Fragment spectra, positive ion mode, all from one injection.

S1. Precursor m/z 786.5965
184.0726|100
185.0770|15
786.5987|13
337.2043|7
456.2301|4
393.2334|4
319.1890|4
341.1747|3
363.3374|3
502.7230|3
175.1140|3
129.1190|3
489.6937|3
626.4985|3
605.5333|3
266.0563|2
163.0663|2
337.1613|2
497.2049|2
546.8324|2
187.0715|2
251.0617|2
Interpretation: Lipid: PC 36:2 (C44H84NO8P, [M+H]+). Observed at 10.6 min.
Peak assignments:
  786.5987 C44H85NO8P+ (precursor)
  184.0726 C5H15NO4P+

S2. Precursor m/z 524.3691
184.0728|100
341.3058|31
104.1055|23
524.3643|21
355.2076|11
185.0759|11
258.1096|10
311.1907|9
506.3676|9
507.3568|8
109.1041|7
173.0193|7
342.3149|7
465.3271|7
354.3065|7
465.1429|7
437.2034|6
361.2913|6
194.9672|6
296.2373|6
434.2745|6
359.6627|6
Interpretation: lysophosphatidylcholine; LPC 18:0; C26H54NO7P; [M+H]+. Branching and the place of the chain on the backbone are not determined. Observed at 9.9 min.
Peak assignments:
  524.3643 C26H55NO7P+ (precursor)
  342.3149 C24H40N+
  341.3058 C21H41O3+
  258.1096 C8H21NO6P+
  184.0728 C5H15NO4P+

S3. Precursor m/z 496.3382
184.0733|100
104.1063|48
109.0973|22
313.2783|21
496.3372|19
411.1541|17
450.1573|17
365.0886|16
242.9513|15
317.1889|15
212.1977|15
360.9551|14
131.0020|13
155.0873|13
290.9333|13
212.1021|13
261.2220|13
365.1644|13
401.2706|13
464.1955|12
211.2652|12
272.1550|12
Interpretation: Level 3: LPC 16:0 | C24H50NO7P | [M+H]+. Observed at 10.6 min.
Peak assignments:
  496.3372 C24H51NO7P+ (precursor)
  261.2220 C18H29O+
  184.0733 C5H15NO4P+
  104.1063 C5H14NO+

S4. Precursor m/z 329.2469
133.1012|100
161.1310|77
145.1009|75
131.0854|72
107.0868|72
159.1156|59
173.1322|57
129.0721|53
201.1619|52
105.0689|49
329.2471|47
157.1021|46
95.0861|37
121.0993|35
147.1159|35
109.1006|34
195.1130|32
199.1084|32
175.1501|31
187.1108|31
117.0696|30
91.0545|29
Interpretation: The ion is C22H33O2+. (p = 1.00). Observed at 10.9 min.
Peak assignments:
  329.2471 C22H33O2+ (precursor)
  187.1108 C13H15O+
  173.1322 C13H17+
  159.1156 C12H15+
  147.1159 C11H15+
  145.1009 C11H13+
  133.1012 C10H13+
  131.0854 C10H11+
  117.0696 C9H9+
  109.1006 C8H13+
  105.0689 C8H9+
  95.0861 C7H11+
  91.0545 C7H7+

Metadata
Source: Mus musculus
MS platform: maXis
Preparation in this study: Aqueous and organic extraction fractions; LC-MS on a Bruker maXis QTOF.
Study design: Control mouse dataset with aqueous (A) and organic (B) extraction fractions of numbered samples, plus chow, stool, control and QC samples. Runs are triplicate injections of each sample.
Sample metadata: extract: aqueous
Study: Mouse dataset
Accession: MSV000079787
